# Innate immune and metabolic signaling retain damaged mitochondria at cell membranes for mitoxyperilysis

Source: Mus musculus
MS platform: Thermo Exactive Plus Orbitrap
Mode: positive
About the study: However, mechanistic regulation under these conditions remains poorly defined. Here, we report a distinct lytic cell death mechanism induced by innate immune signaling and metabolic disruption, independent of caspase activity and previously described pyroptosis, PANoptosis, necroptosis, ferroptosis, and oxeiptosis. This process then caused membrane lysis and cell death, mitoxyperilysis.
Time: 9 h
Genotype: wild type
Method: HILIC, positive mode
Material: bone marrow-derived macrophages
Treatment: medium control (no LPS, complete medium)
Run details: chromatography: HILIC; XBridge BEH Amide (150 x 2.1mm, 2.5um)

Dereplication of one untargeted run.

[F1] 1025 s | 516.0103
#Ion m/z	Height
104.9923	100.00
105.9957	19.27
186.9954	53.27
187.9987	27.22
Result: Unassigned.

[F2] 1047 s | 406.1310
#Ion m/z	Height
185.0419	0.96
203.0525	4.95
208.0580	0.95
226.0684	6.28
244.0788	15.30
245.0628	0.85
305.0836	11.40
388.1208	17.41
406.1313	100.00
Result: [M+Na]+, C14H25NO11, CC(=O)NC1C(O)OC(CO)C(OC2OC(CO)C(O)C(O)C2O)C1O, Gal.beta.1-4GlcNAc [level 2] A positional isomer or stereoisomer could give the same spectrum.
Assigned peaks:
  406.1313 precursor
  388.1208 C14H23NNaO10+ (loss of H2O)
  305.0836 C10H18NaO9+ (loss of C4H7NO2)
  245.0628 C8H14NaO7+ (loss of C6H11NO4)
  244.0788 C8H15NNaO6+ (loss of C6H10O5)
  226.0684 C8H13NNaO5+ (loss of C6H12O6)
  208.0580 C8H11NNaO4+ (loss of C6H14O7)
  203.0525 C6H12NaO6+
  185.0419 C6H10NaO5+

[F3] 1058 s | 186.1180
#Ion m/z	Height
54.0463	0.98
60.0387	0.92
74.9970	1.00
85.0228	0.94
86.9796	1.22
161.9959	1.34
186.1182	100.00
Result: Not annotated.

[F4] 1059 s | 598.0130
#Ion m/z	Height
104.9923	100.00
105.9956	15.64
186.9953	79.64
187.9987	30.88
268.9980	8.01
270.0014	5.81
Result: Not annotated.

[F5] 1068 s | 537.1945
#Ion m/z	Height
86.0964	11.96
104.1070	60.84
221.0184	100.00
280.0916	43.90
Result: Composition C16H40N2NaO12P2+; not identified further. Likely class: Glycerophospholipids. Confidence 0.97.
Assigned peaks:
  280.0916 C8H20NNaO6P+
  104.1070 C5H14NO+
  86.0964 C5H12N+
Possible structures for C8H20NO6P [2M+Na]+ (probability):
  0.30 Glycero-3-phosphocholine, C[N+](C)(C)CCOP(=O)([O-])OCC(O)CO
  0.70 not listed

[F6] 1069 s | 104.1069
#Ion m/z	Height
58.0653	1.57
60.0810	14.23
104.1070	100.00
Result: Composition C5H14NO+; not identified further. Possibly formed in the source. Confidence 1.00.
Assigned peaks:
  104.1070 precursor
  60.0810 C3H10N+ (loss of C2H4O)
  58.0653 C3H8N+ (loss of C2H6O)

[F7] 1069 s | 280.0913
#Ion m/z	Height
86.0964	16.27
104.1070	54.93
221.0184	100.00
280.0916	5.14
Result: Best structure, with high confidence: Glycero-3-phosphocholine, C[N+](C)(C)CCOP(=O)([O-])OCC(O)CO (C8H20NO6P, [M+Na]+). Likely class: Glycerophospholipids. Confidence 0.98.
Assigned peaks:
  280.0916 precursor
  221.0184 C5H11NaO6P+ (*CCOP(=O)([O-])OCC(O)CO)
  104.1070 C5H14NO+ choline
  86.0964 C5H12N+ (loss of C3H8NaO6P)
Possible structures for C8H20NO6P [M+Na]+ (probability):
  0.98 Glycero-3-phosphocholine, C[N+](C)(C)CCOP(=O)([O-])OCC(O)CO
  0.02 not listed

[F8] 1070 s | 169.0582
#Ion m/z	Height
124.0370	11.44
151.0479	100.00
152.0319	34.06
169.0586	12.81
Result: Best structure, with high confidence: Glutamine, NC(=O)CCC(N)C(=O)O (C5H10N2O3, [M+Na]+). Likely class: Carboxylic acids and derivatives. Confidence 0.94.
Assigned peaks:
  169.0586 precursor
  152.0319 C5H7NNaO3+ (loss of NH3)
  151.0479 C5H8N2NaO2+ (loss of H2O)
  124.0370 C4H7NNaO2+ (loss of CH3NO)
Possible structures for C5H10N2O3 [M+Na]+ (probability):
  0.94 Glutamine, NC(=O)CCC(N)C(=O)O
  0.06 not listed

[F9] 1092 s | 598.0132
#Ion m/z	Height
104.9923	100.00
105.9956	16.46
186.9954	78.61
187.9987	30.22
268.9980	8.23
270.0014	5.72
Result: Unknown.

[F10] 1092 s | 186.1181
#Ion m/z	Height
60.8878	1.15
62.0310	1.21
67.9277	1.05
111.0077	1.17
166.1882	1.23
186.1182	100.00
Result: Not annotated.

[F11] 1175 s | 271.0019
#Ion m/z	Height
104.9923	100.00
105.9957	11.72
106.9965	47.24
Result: Unassigned.

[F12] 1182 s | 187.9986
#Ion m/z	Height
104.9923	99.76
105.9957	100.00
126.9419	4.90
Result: Unassigned.

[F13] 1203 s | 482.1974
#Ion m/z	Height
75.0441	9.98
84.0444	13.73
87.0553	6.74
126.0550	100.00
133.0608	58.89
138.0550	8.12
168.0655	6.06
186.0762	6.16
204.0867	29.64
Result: Composition C18H32N3O12+; not identified further. Confidence 1.00.
Assigned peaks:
  204.0867 C8H14NO5+
  186.0762 C8H12NO4+
  168.0655 C8H10NO3+
  138.0550 C7H8NO2+
  133.0608 C4H9N2O3+
  126.0550 C6H8NO2+
  87.0553 C3H7N2O+
  84.0444 C4H6NO+
  75.0441 C3H7O2+

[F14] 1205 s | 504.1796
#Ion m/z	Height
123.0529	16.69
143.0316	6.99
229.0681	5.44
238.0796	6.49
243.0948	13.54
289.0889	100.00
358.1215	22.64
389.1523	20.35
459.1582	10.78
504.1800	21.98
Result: Likely formula C18H31N3O12 ([M+Na]+, ion C18H31N3NaO12+). Confidence 0.72.
Assigned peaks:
  504.1800 precursor
  459.1582 C17H28N2NaO11+ (loss of CH3NO)
  389.1523 C14H26N2NaO9+ (loss of C4H5NO3)
  358.1215 C12H21N3NaO8+ (loss of C6H10O4)
  289.0889 C10H18NaO8+
  243.0948 C8H16N2NaO5+
  238.0796 C8H13N3NaO4+
  229.0681 C8H14NaO6+
  143.0316 C4H8NaO4+
  123.0529 C4H8N2NaO+
Possible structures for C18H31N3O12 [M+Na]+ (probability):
  0.49 CC(=O)NC1C(NC(=O)CC(N)C(=O)O)OC(COC2OC(C)C(O)C(O)C2O)C(O)C1O
  0.51 not listed

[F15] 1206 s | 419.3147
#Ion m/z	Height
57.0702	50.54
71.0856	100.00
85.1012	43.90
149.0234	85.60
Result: Ion C26H43O4+; neutral C26H42O4, RDBE 6; structure open.
Assigned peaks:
  149.0234 C8H5O3+
  85.1012 C6H13+
  71.0856 C5H11+
  57.0702 C4H9+

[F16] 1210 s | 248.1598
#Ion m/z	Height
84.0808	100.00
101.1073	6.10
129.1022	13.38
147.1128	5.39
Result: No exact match. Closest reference: Lysyl-serine, NCCCCC(N)C(=O)NC(CO)C(=O)O ([M+H]+ 234.1448), shifted by +14.0157 (+CH2). (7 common, 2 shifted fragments) So [M+H]+ of C10H21N3O4. Probably one more CH2 (methylated form or homolog); the site is not known.
Assigned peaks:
  147.1128 C6H15N2O2+ (loss of C4H7NO2)
  129.1022 C6H13N2O+ (loss of C4H9NO3)
  101.1073 C5H13N2+ (loss of C5H9NO4)
  84.0808 C5H10N+ (loss of C5H12N2O4)

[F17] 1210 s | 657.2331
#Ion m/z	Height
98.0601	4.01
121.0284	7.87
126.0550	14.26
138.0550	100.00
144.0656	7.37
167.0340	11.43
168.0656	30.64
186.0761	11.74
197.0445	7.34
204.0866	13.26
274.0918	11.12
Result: [M+H-H2O]+ of C25H42N2O19: 3'-SLN, CC(=O)NC1C(O)OC(CO)C(OC2OC(CO)C(O)C(OC3(C(=O)O)CC(O)C(NC(C)=O)C(C(O)C(O)CO)O3)C2O)C1O, or an isomer much like it. Confidence 1.00.
Assigned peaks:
  274.0918 C11H16NO7+
  204.0866 C8H14NO5+
  197.0445 C9H9O5+
  186.0761 C8H12NO4+
  168.0656 C8H10NO3+
  167.0340 C8H7O4+
  144.0656 C6H10NO3+
  138.0550 C7H8NO2+
  126.0550 C6H8NO2+
  121.0284 C7H5O2+
  98.0601 C5H8NO+
Possible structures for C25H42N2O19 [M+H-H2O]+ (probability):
  0.10 Adgggg, CC(=O)NC1C(O)CC(OC2C(O)C(CO)OC(OC3C(O)C(CO)OC(O)C3NC(C)=O)C2O)(C(=O)O)OC1C(O)C(O)CO
  0.09 beta-Galp-(1->3)-[beta-Neup5Ac-(2->6)]-GalpNAc, CC(=O)NC1C(O)CC(OCC2OC(O)C(NC(C)=O)C(OC3OC(CO)C(O)C(O)C3O)C2O)(C(=O)O)OC1C(O)C(O)CO
  0.08 3'-SLN, CC(=O)NC1C(O)OC(CO)C(OC2OC(CO)C(O)C(OC3(C(=O)O)CC(O)C(NC(C)=O)C(C(O)C(O)CO)O3)C2O)C1O
  0.07 CC(=O)NC1C(O)OC(COC2(C(=O)O)CC(O)C(NC(C)=O)C(C(O)C(O)CO)O2)C(OC2OC(CO)C(O)C(O)C2O)C1O
  0.66 not listed

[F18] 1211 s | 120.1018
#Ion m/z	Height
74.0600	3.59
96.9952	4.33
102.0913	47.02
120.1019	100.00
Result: Composition C5H14NO2+; not identified further. Confidence 0.99.
Assigned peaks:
  120.1019 precursor
  102.0913 C5H12NO+ (loss of H2O)
  74.0600 C3H8NO+ (loss of C2H6O)

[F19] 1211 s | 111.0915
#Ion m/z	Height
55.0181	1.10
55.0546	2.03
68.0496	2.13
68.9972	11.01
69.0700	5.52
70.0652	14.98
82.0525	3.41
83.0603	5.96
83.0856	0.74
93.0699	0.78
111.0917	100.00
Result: Composition C6H11N2+; not identified further. Confidence 0.97.
Assigned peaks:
  111.0917 precursor
  83.0603 C4H7N2+ (loss of C2H4)
  70.0652 C4H8N+ (loss of C2H3N)
  69.0700 C5H9+ (loss of CH2N2)
  68.0496 C4H6N+ (loss of C2H5N)
  55.0546 C4H7+ (loss of C2H4N2)

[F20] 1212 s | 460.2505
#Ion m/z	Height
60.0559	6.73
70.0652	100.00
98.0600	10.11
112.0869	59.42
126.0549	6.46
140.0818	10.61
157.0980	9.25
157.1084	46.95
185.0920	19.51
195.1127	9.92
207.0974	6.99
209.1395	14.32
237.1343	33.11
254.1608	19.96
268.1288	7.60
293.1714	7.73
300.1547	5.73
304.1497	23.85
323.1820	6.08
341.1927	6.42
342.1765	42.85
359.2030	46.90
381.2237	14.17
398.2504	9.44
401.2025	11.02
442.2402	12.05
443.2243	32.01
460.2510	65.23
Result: Likely formula C18H33N7O7 ([M+H]+, ion C18H34N7O7+). Likely class: Polypeptides. Confidence 0.99.
Assigned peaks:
  460.2510 precursor
  443.2243 C18H31N6O7+ (loss of NH3)
  442.2402 C18H32N7O6+ (loss of H2O)
  401.2025 C17H29N4O7+ (loss of CH5N3)
  398.2504 C17H32N7O4+ (loss of CH2O3)
  381.2237 C17H29N6O4+ (loss of CH5NO3)
  359.2030 C14H27N6O5+ (loss of C4H7NO2)
  342.1765 C14H24N5O5+ (loss of C4H10N2O2)
  341.1927 C14H25N6O4+ (loss of C4H9NO3)
  304.1497 C12H22N3O6+ (loss of C6H12N4O)
  300.1547 C13H22N3O5+ (loss of C5H12N4O2)
  268.1288 C12H18N3O4+ (loss of C6H16N4O3)
  237.1343 C11H17N4O2+
  209.1395 C10H17N4O+
  207.0974 C7H15N2O5+
  195.1127 C10H15N2O2+
  185.0920 C8H13N2O3+
  157.1084 C6H13N4O+
  157.0980 C7H13N2O2+
  140.0818 C6H10N3O+
  126.0549 C6H8NO2+
  112.0869 C5H10N3+
  98.0600 C5H8NO+
  70.0652 C4H8N+
Possible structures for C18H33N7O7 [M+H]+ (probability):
  0.10 CC(O)C(NC(=O)C(CO)NC(=O)C1CCCN1C(=O)C(N)CCCNC(=N)N)C(=O)O (in silico)
  0.90 not listed

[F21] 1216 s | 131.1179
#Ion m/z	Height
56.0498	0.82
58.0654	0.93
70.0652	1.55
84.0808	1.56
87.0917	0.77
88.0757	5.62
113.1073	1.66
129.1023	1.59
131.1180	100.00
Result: [M+H]+ of C6H14N2O. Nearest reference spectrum 1-Piperazineethanol, OCCN1CCNCC1; the fit is partial, so an isomer is as likely.
Assigned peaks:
  131.1180 precursor
  113.1073 C6H13N2+ (loss of H2O)
  88.0757 C4H10NO+ (loss of C2H5N)
  84.0808 C5H10N+ (loss of CH5NO)
  70.0652 C4H8N+ (loss of C2H7NO)
  58.0654 C3H8N+ (loss of C3H7NO)
  56.0498 C3H6N+ (loss of C3H9NO)

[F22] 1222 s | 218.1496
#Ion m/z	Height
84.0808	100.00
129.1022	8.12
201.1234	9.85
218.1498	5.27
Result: Composition C9H20N3O3+; not identified further. Likely class: Carboxylic acids and derivatives. Confidence 1.00.
Assigned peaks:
  218.1498 precursor
  201.1234 C9H17N2O3+ (loss of NH3)
  129.1022 C6H13N2O+ (loss of C3H7NO2)
  84.0808 C5H10N+ (loss of C4H10N2O3)
